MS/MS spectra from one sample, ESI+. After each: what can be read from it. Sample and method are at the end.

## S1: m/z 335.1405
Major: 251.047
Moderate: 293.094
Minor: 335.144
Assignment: Ion C18H24O4P+, likely [M+H]+ of C18H23O4P; structure open. Likely class: Organic phosphoric acids and derivatives. It comes off at 22.2 min.
Structure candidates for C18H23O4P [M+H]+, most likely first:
- bis(2-propan-2-ylphenyl) hydrogen phosphate, CC(C)c1ccccc1OP(=O)(O)Oc1ccccc1C(C)C, p=0.06
- bis(4-propan-2-ylphenyl) hydrogen phosphate, CC(C)c1ccc(OP(=O)(O)Oc2ccc(C(C)C)cc2)cc1, p=0.06
- bis(3-propan-2-ylphenyl) hydrogen phosphate, CC(C)c1cccc(OP(=O)(O)Oc2cccc(C(C)C)c2)c1, p=0.06
- not listed, p=0.82
Peak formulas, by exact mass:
- 335.144 = C18H24O4P+ precursor
- 293.094 = C15H18O4P+ (loss of C3H6)
- 251.047 = C12H12O4P+ (loss of C6H12)

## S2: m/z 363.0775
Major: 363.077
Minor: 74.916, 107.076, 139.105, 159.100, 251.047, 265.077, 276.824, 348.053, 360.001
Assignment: No annotation. It comes off at 22.2 min.

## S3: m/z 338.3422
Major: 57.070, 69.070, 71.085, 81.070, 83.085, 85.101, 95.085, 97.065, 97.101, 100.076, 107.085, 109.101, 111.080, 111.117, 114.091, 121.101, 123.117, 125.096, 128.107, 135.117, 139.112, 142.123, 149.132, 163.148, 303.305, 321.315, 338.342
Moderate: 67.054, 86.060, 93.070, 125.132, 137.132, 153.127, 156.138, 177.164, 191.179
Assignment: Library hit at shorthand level: FA 22:1 amide | C22H43NO | [M+H]+. Class: fatty acid amide. It comes off at 22.3 min.
Peak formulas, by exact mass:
- 338.342 = C22H44NO+ precursor
- 321.315 = C22H41O+ (loss of NH3)
- 303.305 = C22H39+ (loss of H2O + NH3)
- 177.164 = C13H21+
- 163.148 = C12H19+
- 156.138 = C9H18NO+
- 153.127 = C10H17O+
- 149.132 = C11H17+
- 142.123 = C8H16NO+
- 139.112 = C9H15O+
- 137.132 = C10H17+
- 135.117 = C10H15+
- 128.107 = C7H14NO+
- 125.132 = C9H17+
- 125.096 = C8H13O+
- 123.117 = C9H15+
- 121.101 = C9H13+
- 114.091 = C6H12NO+
- 111.117 = C8H15+
- 111.080 = C7H11O+
- 109.101 = C8H13+
- 107.085 = C8H11+
- 100.076 = C5H10NO+
- 97.101 = C7H13+
- 97.065 = C6H9O+
- 95.085 = C7H11+
- 93.070 = C7H9+
- 86.060 = C4H8NO+
- 85.101 = C6H13+
- 83.085 = C6H11+
- 81.070 = C6H9+
- 71.085 = C5H11+
- 69.070 = C5H9+
- 67.054 = C5H7+
- 57.070 = C4H9+

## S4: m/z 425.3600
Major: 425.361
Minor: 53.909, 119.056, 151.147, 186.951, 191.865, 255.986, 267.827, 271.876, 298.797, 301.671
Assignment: No confident match or formula. It comes off at 22.6 min.

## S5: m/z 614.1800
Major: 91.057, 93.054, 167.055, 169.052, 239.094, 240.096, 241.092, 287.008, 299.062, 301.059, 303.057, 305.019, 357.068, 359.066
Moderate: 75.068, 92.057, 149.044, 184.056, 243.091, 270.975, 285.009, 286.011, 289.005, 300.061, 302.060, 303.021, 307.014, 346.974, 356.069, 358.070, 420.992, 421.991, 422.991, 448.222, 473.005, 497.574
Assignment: Unknown. It comes off at 22.6 min.

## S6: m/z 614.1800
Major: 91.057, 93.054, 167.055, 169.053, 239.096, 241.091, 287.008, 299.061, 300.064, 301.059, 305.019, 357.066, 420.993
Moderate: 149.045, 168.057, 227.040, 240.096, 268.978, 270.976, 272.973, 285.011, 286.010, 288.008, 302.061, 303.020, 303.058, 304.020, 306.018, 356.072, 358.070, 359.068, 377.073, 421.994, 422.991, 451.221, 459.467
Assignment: No confident match or formula. It comes off at 22.6 min.

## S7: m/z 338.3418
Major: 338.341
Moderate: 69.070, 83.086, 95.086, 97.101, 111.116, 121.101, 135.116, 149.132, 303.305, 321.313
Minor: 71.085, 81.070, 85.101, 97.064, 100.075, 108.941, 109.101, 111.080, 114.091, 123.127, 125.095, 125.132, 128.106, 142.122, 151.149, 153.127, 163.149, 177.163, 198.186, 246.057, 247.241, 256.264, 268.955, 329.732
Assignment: [M+H]+ of FA 22:1 amide, C22H43NO; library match, given at the level the spectrum supports. The chain is known only by its carbons and double bonds. Class: fatty acid amide. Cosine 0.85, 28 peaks. It comes off at 22.7 min.
Peak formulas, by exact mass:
- 338.341 = C22H44NO+ precursor
- 303.305 = C22H39+ (loss of H2O + NH3)
- 198.186 = C12H24NO+
- 177.163 = C13H21+
- 163.149 = C12H19+
- 153.127 = C10H17O+
- 151.149 = C11H19+
- 149.132 = C11H17+
- 142.122 = C8H16NO+
- 135.116 = C10H15+
- 128.106 = C7H14NO+
- 125.132 = C9H17+
- 125.095 = C8H13O+
- 121.101 = C9H13+
- 114.091 = C6H12NO+
- 111.116 = C8H15+
- 111.080 = C7H11O+
- 109.101 = C8H13+
- 100.075 = C5H10NO+
- 97.101 = C7H13+
- 97.064 = C6H9O+
- 95.086 = C7H11+
- 85.101 = C6H13+
- 83.086 = C6H11+
- 81.070 = C6H9+
- 71.085 = C5H11+
- 69.070 = C5H9+

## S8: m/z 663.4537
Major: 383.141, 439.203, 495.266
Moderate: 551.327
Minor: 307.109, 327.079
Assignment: Unassigned. It comes off at 22.9 min.

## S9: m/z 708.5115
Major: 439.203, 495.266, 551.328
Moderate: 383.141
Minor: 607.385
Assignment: No annotation. It comes off at 22.9 min.

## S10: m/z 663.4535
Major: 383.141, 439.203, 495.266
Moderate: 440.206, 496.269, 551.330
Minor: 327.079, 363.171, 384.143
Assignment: No annotation. It comes off at 22.9 min.

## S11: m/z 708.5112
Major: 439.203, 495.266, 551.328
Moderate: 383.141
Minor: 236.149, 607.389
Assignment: Not annotated. It comes off at 22.9 min.

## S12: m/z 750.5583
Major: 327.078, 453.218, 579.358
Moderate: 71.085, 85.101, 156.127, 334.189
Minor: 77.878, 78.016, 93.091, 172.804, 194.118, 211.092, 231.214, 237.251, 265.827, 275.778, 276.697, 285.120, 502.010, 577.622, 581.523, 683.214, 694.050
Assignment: No annotation. It comes off at 23.0 min.

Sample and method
Source given for the study: environmental samples
Instrument: Q Exactive
Study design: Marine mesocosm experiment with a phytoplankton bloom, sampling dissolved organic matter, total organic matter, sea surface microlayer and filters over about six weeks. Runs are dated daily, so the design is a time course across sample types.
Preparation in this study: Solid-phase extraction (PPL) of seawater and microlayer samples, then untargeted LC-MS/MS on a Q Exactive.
Setting: seaspray mesocosm
Extract: solid-phase extraction (PPL)
Material: dissolved organic matter
Data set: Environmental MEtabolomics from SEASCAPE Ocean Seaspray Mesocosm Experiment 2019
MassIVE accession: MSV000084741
